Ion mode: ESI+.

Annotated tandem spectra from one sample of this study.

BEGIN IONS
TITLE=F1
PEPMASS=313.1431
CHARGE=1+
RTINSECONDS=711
91.0543 999 C7H7+
149.0234 470 C8H5O3+ (C11H16O lost)
END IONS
[M+H]+ of C19H20O4: Benzyl butyl phthalate, CCCCOC(=O)c1ccccc1C(=O)OCc1ccccc1, or an isomer much like it.
Ranked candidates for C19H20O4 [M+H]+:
Benzyl butyl phthalate, CCCCOC(=O)c1ccccc1C(=O)OCc1ccccc1: 94%
not listed: 6%

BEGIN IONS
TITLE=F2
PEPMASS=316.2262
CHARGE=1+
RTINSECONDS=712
253.1949 999 C19H25+ (CH5NO2 lost)
211.1481 766 C16H19+ (C4H11NO2 lost)
299.1998 495 C20H27O2+ (NH3 lost)
155.0854 241 C12H11+ (C8H19NO2 lost)
197.1323 140 C15H17+ (C5H13NO2 lost)
106.0862 67
159.1167 49 C12H15+ (C8H15NO2 lost)
316.2271 44 C20H30NO2+ precursor
88.0757 38
281.1892 37
END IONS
Ion formula C20H30NO2+; adduct and structure open.

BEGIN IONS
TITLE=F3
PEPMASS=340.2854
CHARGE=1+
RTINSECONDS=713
305.2466 999 C20H33O2+ (H2O + NH3 lost)
95.0855 963 C7H11+
109.1012 881 C8H13+
81.0700 845 C6H9+
322.2449 633
229.1953 578 C17H25+ (C3H13NO3 lost)
121.1011 539 C9H13+
253.1947 501
135.1167 465 C10H15+
211.1483 453
END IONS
Ion formula C20H38NO3+; adduct and structure open.

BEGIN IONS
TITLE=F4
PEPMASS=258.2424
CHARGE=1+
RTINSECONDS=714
240.2321 999 C15H30NO+ (H2O lost)
83.0856 647 C6H11+ (C9H21NO2 lost)
205.1952 563 C15H25+ (2 H2O + NH3 lost)
223.2057 473 C15H27O+ (H2O + NH3 lost)
97.1012 421 C7H13+ (C8H19NO2 lost)
135.1168 344 C10H15+ (C5H17NO2 lost)
81.0701 315 C6H9+ (C9H23NO2 lost)
258.2437 311 C15H32NO2+ precursor
95.0855 288 C7H11+ (C8H21NO2 lost)
149.1326 266
END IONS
Ion formula C15H32NO2+; adduct and structure open.

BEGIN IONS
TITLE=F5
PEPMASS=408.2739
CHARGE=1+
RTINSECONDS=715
167.1066 999 C10H15O2+
391.2480 758 C23H35O5+ (NH3 lost)
179.1066 260 C11H15O2+
111.0804 54 C7H11O+
139.0753 51 C8H11O2+
259.1690 46 C17H23O2+ (C6H15NO3 lost)
235.1688 37
203.1066 36
335.1851 33
233.1169 26
END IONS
Ion C23H38NO5+, likely [M+NH4]+ of C23H34O5; structure open.

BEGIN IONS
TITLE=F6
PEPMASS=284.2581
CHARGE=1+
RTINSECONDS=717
266.2476 999 C17H32NO+ (H2O lost)
130.1590 124 C8H20N+ (C9H14O2 lost)
238.2527 40
109.1012 36
95.0855 35
137.0961 32
243.2878 29
128.1432 29
88.0758 25
155.1066 21
END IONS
Ion C17H34NO2+, likely [M+H]+ of C17H33NO2; structure open.

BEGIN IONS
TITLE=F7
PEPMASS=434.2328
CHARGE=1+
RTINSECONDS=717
360.1595 999 C23H22NO3+ (C4H10O lost)
224.0707 908 C14H10NO2+
332.1642 890 C22H22NO2+ (C5H10O2 lost)
416.2221 820 C27H30NO3+ (H2O lost)
196.0757 645 C13H10NO+
222.0914 412 C15H12NO+
181.0859 365 C10H13O3+
167.1431 329 C11H19O+
237.1485 293 C14H21O3+ (C13H11NO lost)
97.0648 268 C6H9O+
END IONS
Ion formula C27H32NO4+; adduct and structure open.

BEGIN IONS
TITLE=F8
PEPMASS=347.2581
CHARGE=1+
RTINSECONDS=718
347.2582 999 C22H35O3+ precursor
329.2473 427 C22H33O2+ (H2O lost)
245.1899 284 C17H25O+ (C5H10O2 lost)
261.1846 239 C17H25O2+ (C5H10O lost)
189.1273 195 C13H17O+ (C9H18O2 lost)
217.1225 164 C14H17O2+ (C8H18O lost)
273.1845 138 C18H25O2+ (C4H10O lost)
177.1273 124 C12H17O+ (C10H18O2 lost)
97.0648 113 C6H9O+
233.1900 90 C16H25O+ (C6H10O2 lost)
END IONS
Ion formula C22H35O3+; adduct and structure open.

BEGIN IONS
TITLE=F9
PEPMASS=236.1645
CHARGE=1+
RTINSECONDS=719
236.1645 999 C14H22NO2+ precursor
176.1434 499 C12H18N+ (C2H4O2 lost)
163.0992 354 C10H13NO+•
191.1668 308 C13H21N+•
166.0864 210 C9H12NO2+ (C5H10 lost)
162.0914 170 C10H12NO+ (C4H10O lost)
219.1619 127 C14H21NO+•
120.0808 99 C8H10N+ (C6H12O2 lost)
93.0700 66 C7H9+ (C7H13NO2 lost)
178.1226 62 C11H16NO+ (C3H6O lost)
END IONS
Ion C14H22NO2+, likely [M+H]+ of C14H21NO2; structure open.

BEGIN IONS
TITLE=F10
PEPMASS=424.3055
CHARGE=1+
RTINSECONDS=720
113.0960 999 C7H13O+
333.2057 602
85.1013 539 C6H13+
389.2687 335 C24H37O4+ (H2O + NH3 lost)
407.2792 272 C24H39O5+ (NH3 lost)
259.1689 153
203.1065 137 C13H15O2+
205.0859 123 C12H13O3+
195.1015 115 C11H15O3+
221.1533 113 C14H21O2+
END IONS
Ion C24H42NO5+, likely [M+NH4]+ of C24H38O5; structure open.

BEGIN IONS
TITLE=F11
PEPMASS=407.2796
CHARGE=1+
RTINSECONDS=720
113.0961 999 C7H13O+
85.1013 605 C6H13+
333.2058 260 C20H29O4+ (C4H10O lost)
389.2691 194 C24H37O4+ (H2O lost)
259.1690 168 C17H23O2+ (C7H16O3 lost)
203.1067 150 C13H15O2+
205.0860 140 C12H13O3+
177.0911 131 C11H13O2+
407.2812 108 C24H39O5+ precursor
221.1537 106 C14H21O2+ (C10H18O3 lost)
END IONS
Best ion formula, uncertain: C24H39O5+. May be an in-source fragment of F10.

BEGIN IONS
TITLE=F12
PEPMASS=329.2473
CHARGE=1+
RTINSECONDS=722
329.2474 999 C22H33O2+ precursor
217.1226 326 C14H17O2+ (C8H16 lost)
189.1275 227 C13H17O+ (C9H16O lost)
273.1846 77 C18H25O2+ (C4H8 lost)
216.1148 41 C14H16O2+•
145.0649 39 C10H9O+ (C12H24O lost)
273.1487 34
255.1743 34 C18H23O+ (C4H10O lost)
199.1118 31 C14H15O+ (C8H18O lost)
187.1118 30 C13H15O+ (C9H18O lost)
END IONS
Ion formula C22H33O2+; adduct and structure open.

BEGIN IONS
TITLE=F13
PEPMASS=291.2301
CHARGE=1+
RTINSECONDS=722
291.2314 999 C19H31O2+ precursor
125.0961 639 C8H13O+ (C11H18O lost)
255.2107 478 C19H27+ (2 H2O lost)
273.2210 447 C19H29O+ (H2O lost)
149.1326 415 C11H17+ (C8H14O2 lost)
147.1169 230 C11H15+ (C8H16O2 lost)
199.1481 212
109.1012 195 C8H13+ (C11H18O2 lost)
137.0960 174 C9H13O+ (C10H18O lost)
95.0855 144 C7H11+ (C12H20O2 lost)
END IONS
Ion formula C19H31O2+; adduct and structure open. Possibly formed in the source.

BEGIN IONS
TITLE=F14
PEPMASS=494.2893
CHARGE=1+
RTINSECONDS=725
494.2915 999 C30H40NO5+ precursor
476.2797 994 C30H38NO4+ (H2O lost)
381.2062 207 C24H29O4+ (C6H11NO lost)
325.1439 78 C20H21O4+ (C10H19NO lost)
86.0967 77 C5H12N+
108.0809 73 C7H10N+
435.2535 72 C28H35O4+ (C2H5NO lost)
367.1918 65 C23H27O4+ (C7H13NO lost)
96.0806 56 C6H10N+
241.0869 38
END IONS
Best ion formula, uncertain: C30H40NO5+.

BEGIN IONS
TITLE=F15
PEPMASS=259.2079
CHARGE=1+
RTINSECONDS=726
259.2091 999 C15H31OS+ precursor
83.0857 233 C6H11+ (C9H20OS lost)
97.1013 162 C7H13+ (C8H18OS lost)
85.1014 60 C6H13+ (C9H18OS lost)
95.0856 58 C7H11+ (C8H20OS lost)
111.1168 56 C8H15+ (C7H16OS lost)
105.0368 55 C4H9OS+ (C11H22 lost)
133.0682 50 C6H13OS+ (C9H18 lost)
81.0701 47 C6H9+ (C9H22OS lost)
77.0058 44 C2H5OS+ (C13H26 lost)
END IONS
Ion C15H31OS+, likely [M+H]+ of C15H30OS; structure open.

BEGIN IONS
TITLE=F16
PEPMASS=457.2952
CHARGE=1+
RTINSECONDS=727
457.2957 999 C28H41O5+ precursor
181.0860 957 C10H13O3+
439.2849 853 C28H39O4+ (H2O lost)
209.1538 716 C13H21O2+
383.2220 690 C24H31O4+ (C4H10O lost)
237.1486 661 C14H21O3+
401.2330 352 C24H33O5+ (C4H8 lost)
247.1331 337 C15H19O3+
125.0962 261 C8H13O+
357.2064 234 C22H29O4+ (C6H12O lost)
END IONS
Ion formula C28H41O5+; adduct and structure open.

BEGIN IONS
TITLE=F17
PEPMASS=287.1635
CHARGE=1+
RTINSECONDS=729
287.1636 999 C18H23O3+ precursor
151.0754 348 C9H11O2+ (C9H12O lost)
269.1534 333 C18H21O2+ (H2O lost)
149.0961 282 C10H13O+ (C8H10O2 lost)
123.0804 264 C8H11O+ (C10H12O2 lost)
111.0804 201 C7H11O+ (C11H12O2 lost)
231.1017 144 C14H15O3+ (C4H8 lost)
135.0804 134 C9H11O+ (C9H12O2 lost)
213.0912 130 C14H13O2+ (C4H10O lost)
259.1691 124 C17H23O2+ (CO lost)
END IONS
Ion formula C18H23O3+; adduct and structure open.

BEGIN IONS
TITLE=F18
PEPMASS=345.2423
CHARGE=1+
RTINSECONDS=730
345.2425 999 C22H33O3+ precursor
217.1224 476 C14H17O2+ (C8H16O lost)
113.0596 330 C6H9O2+
187.1117 225 C13H15O+ (C9H18O2 lost)
189.1273 180 C13H17O+ (C9H16O2 lost)
233.1172 158 C14H17O3+ (C8H16 lost)
289.1791 143 C18H25O3+ (C4H8 lost)
173.0961 118 C12H13O+ (C10H20O2 lost)
271.1688 114 C18H23O2+ (C4H10O lost)
317.2471 112 C21H33O2+ (CO lost)
END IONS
Ion formula C22H33O3+; adduct and structure open.

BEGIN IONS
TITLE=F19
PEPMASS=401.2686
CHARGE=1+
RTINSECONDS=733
201.1273 999 C14H17O+
285.1845 364 C19H25O2+ (C6H12O2 lost)
257.1538 314 C17H21O2+ (C8H16O2 lost)
229.1588 287 C16H21O+ (C9H16O3 lost)
401.2698 187 C25H37O4+ precursor
243.1741 171 C17H23O+ (C8H14O3 lost)
217.1224 154 C14H17O2+ (C11H20O2 lost)
177.1274 153 C12H17O+
271.2052 126 C19H27O+ (C6H10O3 lost)
327.1961 117 C21H27O3+ (C4H10O lost)
END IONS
Ion formula C25H37O4+; adduct and structure open.

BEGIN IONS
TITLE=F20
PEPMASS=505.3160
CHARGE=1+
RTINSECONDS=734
459.3106 999 C28H43O5+ (CH2O2 lost)
260.1769 252 C17H24O2+•
259.1691 227 C17H23O2+
193.0496 187 C10H9O4+
207.0653 173 C11H11O4+
175.1118 116 C12H15O+
203.1067 109 C13H15O2+
305.1741 103 C18H25O4+
217.1225 82 C14H17O2+
417.2635 81 C25H37O5+ (C4H8O2 lost)
END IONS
Best ion formula, uncertain: C29H45O7+.

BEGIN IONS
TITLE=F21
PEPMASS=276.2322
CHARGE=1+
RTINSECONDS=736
99.0805 999 C6H11O+ (C12H19N lost)
276.2318 582 C18H30NO+ precursor
93.0699 132 C7H9+ (C11H21NO lost)
138.1276 117 C9H16N+ (C9H14O lost)
81.0701 81 C6H9+ (C12H21NO lost)
142.1587 80 C9H20N+ (C9H10O lost)
79.0544 78 C6H7+ (C12H23NO lost)
95.0856 70 C7H11+ (C11H19NO lost)
184.2059 63 C12H26N+ (C6H4O lost)
124.1118 60 C8H14N+ (C10H16O lost)
END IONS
Ion formula C18H30NO+; adduct and structure open.

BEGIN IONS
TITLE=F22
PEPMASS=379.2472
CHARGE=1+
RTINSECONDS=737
233.1537 999 C15H21O2+ (C7H14O3 lost)
333.2423 155 C21H33O3+ (CH2O2 lost)
379.2472 111 C22H35O5+ precursor
343.2279 41 C22H31O3+ (2 H2O lost)
361.2380 32
END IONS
Ion C22H35O5+, likely [M+H]+ of C22H34O5; structure open.

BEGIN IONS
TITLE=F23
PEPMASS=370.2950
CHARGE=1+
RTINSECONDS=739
227.1279 999 C12H19O4+ (C9H21N lost)
121.0648 763 C8H9O+
165.0911 573 C10H13O2+
95.0855 390 C7H11+
81.0700 332 C6H9+
89.0598 316
85.1013 276 C6H13+
335.2941 262
109.1012 220 C8H13+
133.0860 193
END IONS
Ion C21H40NO4+, likely [M+NH4]+ of C21H36O4; structure open.

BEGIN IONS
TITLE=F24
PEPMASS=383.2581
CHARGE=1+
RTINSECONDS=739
297.1844 999 C20H25O2+ (C5H10O lost)
241.1223 236 C16H17O2+ (C9H18O lost)
383.2582 210 C25H35O3+ precursor
195.1379 113 C12H19O2+ (C13H16O lost)
109.1012 87 C8H13+
149.1325 57 C11H17+
167.1431 55 C11H19O+
151.1482 51 C11H19+
213.1275 50 C15H17O+ (C10H18O2 lost)
139.0753 46 C8H11O2+
END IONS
Ion formula C25H35O3+; adduct and structure open.

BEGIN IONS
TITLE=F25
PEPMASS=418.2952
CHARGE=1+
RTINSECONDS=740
383.2582 999 C25H35O3+ (H2O + NH3 lost)
297.1844 747
195.1379 121 C12H19O2+
241.1222 72
109.1012 61 C8H13+
167.1431 40
149.1325 38
151.1483 32
139.0753 31
201.1274 25
END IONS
Ion C25H40NO4+, likely [M+NH4]+ of C25H36O4; structure open.

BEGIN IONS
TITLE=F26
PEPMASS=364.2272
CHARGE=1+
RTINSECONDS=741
308.1639 999 C20H22NO2+ (C4H8 lost)
252.1019 634 C16H14NO2+ (C8H16 lost)
364.2272 399 C24H30NO2+ precursor
224.1072 55 C15H14NO+ (C9H16O lost)
279.1615 27
223.0993 25
280.1692 23
END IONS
Ion C24H30NO2+, likely [M+H]+ of C24H29NO2; structure open.
Ranked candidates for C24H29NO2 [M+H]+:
COc1c(C(C)(C)C)cc(-c2cc3ccccn3c2C=O)cc1C(C)(C)C: 7%
CCC(C)c1cc(-c2cc3ccccn3c2C=O)cc(C(C)CC)c1OC: 6%
not listed: 87%

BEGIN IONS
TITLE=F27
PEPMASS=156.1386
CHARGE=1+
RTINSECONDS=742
139.1118 999 C9H15O+ (NH3 lost)
97.1012 936 C7H13+ (C2H5NO lost)
156.1385 789 C9H18NO+ precursor
121.1012 533 C9H13+ (H2O + NH3 lost)
81.0701 455 C6H9+ (C3H9NO lost)
93.0700 401 C7H9+ (C2H9NO lost)
100.0756 354 C5H10NO+ (C4H8 lost)
97.0648 342 C6H9O+ (C3H9N lost)
86.0601 324 C4H8NO+ (C5H10 lost)
111.1169 266 C8H15+ (CH3NO lost)
END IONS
Ion formula C9H18NO+; adduct and structure open.

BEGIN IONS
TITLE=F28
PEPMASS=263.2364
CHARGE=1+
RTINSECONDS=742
263.2366 999 C18H31O+ precursor
95.0856 738 C7H11+ (C11H20O lost)
81.0701 666 C6H9+ (C12H22O lost)
109.1013 435 C8H13+ (C10H18O lost)
245.2263 425 C18H29+ (H2O lost)
123.1169 232 C9H15+ (C9H16O lost)
133.1012 207 C10H13+ (C8H18O lost)
121.1012 197 C9H13+ (C9H18O lost)
93.0699 167 C7H9+ (C11H22O lost)
135.1168 164 C10H15+ (C8H16O lost)
END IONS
Ion formula C18H31O+; adduct and structure open.

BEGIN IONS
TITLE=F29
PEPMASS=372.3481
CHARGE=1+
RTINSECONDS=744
97.1012 999 C7H13+
83.0857 840 C6H11+
95.0855 638 C7H11+
81.0700 622 C6H9+
111.1169 560 C8H15+
319.2993 495 C22H39O+ (2 H2O + NH3 lost)
109.1012 371 C8H13+
354.3372 300 C22H44NO2+ (H2O lost)
355.3207 261 C22H43O3+ (NH3 lost)
123.1168 253 C9H15+
END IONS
Ion formula C22H46NO3+; adduct and structure open.

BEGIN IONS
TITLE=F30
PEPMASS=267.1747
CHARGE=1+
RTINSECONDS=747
225.1276 999 C16H17O+ (C3H6 lost)
267.1742 963 C19H23O+ precursor
224.1199 149 C16H16O+•
155.0856 126 C12H11+ (C7H12O lost)
197.1326 120 C15H17+ (C4H6O lost)
207.1171 112 C16H15+ (C3H8O lost)
197.0961 102 C14H13O+ (C5H10 lost)
209.0966 51 C15H13O+ (C4H10 lost)
252.1508 45
98.9842 40
END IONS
Ion formula C19H23O+; adduct and structure open.

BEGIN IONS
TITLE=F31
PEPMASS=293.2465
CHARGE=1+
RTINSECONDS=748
257.2262 999 C19H29+ (2 H2O lost)
201.1637 632
275.2364 483 C19H31O+ (H2O lost)
95.0855 445 C7H11+ (C12H22O2 lost)
81.0701 298 C6H9+
145.1012 156 C11H13+ (C8H20O2 lost)
161.1325 155 C12H17+ (C7H16O2 lost)
119.0855 151 C9H11+ (C10H22O2 lost)
175.1482 138 C13H19+ (C6H14O2 lost)
293.2468 137 C19H33O2+ precursor
END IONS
Ion C19H33O2+, likely [M+H]+ of C19H32O2; structure open.

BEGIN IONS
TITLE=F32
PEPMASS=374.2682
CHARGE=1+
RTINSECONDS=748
311.2002 999 C21H27O2+ (C2H9NO lost)
318.2059 552 C19H28NO3+ (C4H8 lost)
374.2725 457 C23H36NO3+ precursor
318.1727 100
356.2589 79 C23H34NO2+ (H2O lost)
273.1840 71 C18H25O2+ (C5H11NO lost)
81.0701 60 C6H9+
95.0857 56 C7H11+
234.1849 52 C15H24NO+ (C8H12O2 lost)
121.0645 45 C8H9O+
END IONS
Ion C23H36NO3+, likely [M+H]+ of C23H35NO3; structure open.
Ranked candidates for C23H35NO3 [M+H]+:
CC1OC(=O)C23CCC4C(CC=C5CC(N(C)C)C(O)CC54C)C2CCC13: 25%
not listed: 75%

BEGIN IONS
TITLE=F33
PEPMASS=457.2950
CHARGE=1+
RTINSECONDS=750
181.0859 999 C10H13O3+
401.2325 708 C24H33O5+ (C4H8 lost)
457.2957 621 C28H41O5+ precursor
237.1485 406 C14H21O3+
247.1329 353 C15H19O3+
125.0233 340 C6H5O3+
167.1431 238 C11H19O+
153.0911 211 C9H13O2+
209.1537 192 C13H21O2+
383.2222 115 C24H31O4+ (C4H10O lost)
END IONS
Ion formula C28H41O5+; adduct and structure open.

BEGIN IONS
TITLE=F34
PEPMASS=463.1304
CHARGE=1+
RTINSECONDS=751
299.0610 999
225.0430 555
223.0638 522
167.0554 188
91.0573 167 C4H11S+
355.0700 158
285.0091 130
227.0222 116
283.0299 100
281.0502 68
END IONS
Ion formula C23H22F3N2O3S+; adduct and structure open.

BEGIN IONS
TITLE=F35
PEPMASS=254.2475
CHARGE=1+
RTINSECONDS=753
254.2477 999 C16H32NO+ precursor
83.0857 431 C6H11+ (C10H21NO lost)
95.0855 410 C7H11+ (C9H21NO lost)
97.1011 350 C7H13+ (C9H19NO lost)
219.2107 343 C16H27+ (H2O + NH3 lost)
81.0700 324 C6H9+ (C10H23NO lost)
135.1169 272 C10H15+ (C6H17NO lost)
109.1012 270 C8H13+ (C8H19NO lost)
121.1013 245 C9H13+ (C7H19NO lost)
237.2213 207 C16H29O+ (NH3 lost)
END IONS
Ion formula C16H32NO+; adduct and structure open.

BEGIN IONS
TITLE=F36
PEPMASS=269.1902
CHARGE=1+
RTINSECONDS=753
213.1273 999 C15H17O+ (C4H8 lost)
269.1897 748 C19H25O+ precursor
227.1431 630 C16H19O+ (C3H6 lost)
171.0804 571 C12H11O+ (C7H14 lost)
226.1353 74
228.2321 54
209.1327 22
END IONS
Ion formula C19H25O+; adduct and structure open.

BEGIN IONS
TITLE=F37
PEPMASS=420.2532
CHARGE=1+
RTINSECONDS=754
222.0914 999 C15H12NO+ (C12H22O2 lost)
236.1068 169 C16H14NO+ (C11H20O2 lost)
224.1069 155 C15H14NO+ (C12H20O2 lost)
402.2428 75 C27H32NO2+ (H2O lost)
318.1849 46 C22H24NO+ (C5H10O2 lost)
336.1953 44 C22H26NO2+ (C5H8O lost)
194.0963 40
280.1326 34
179.1429 24
306.1844 21
END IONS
Ion formula C27H34NO3+; adduct and structure open.

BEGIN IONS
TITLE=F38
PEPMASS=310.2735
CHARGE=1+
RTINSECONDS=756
121.1012 999 C9H13+ (C10H23NO2 lost)
95.0855 784 C7H11+
135.1168 751 C10H15+ (C9H21NO2 lost)
81.0700 586 C6H9+
247.2419 586 C18H31+ (CH5NO2 lost)
257.2262 559 C19H29+ (2 H2O + NH3 lost)
93.0699 473 C7H9+
109.1012 468 C8H13+
107.0855 459 C8H11+
275.2365 433 C19H31O+ (H2O + NH3 lost)
END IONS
Ion formula C19H36NO2+; adduct and structure open.
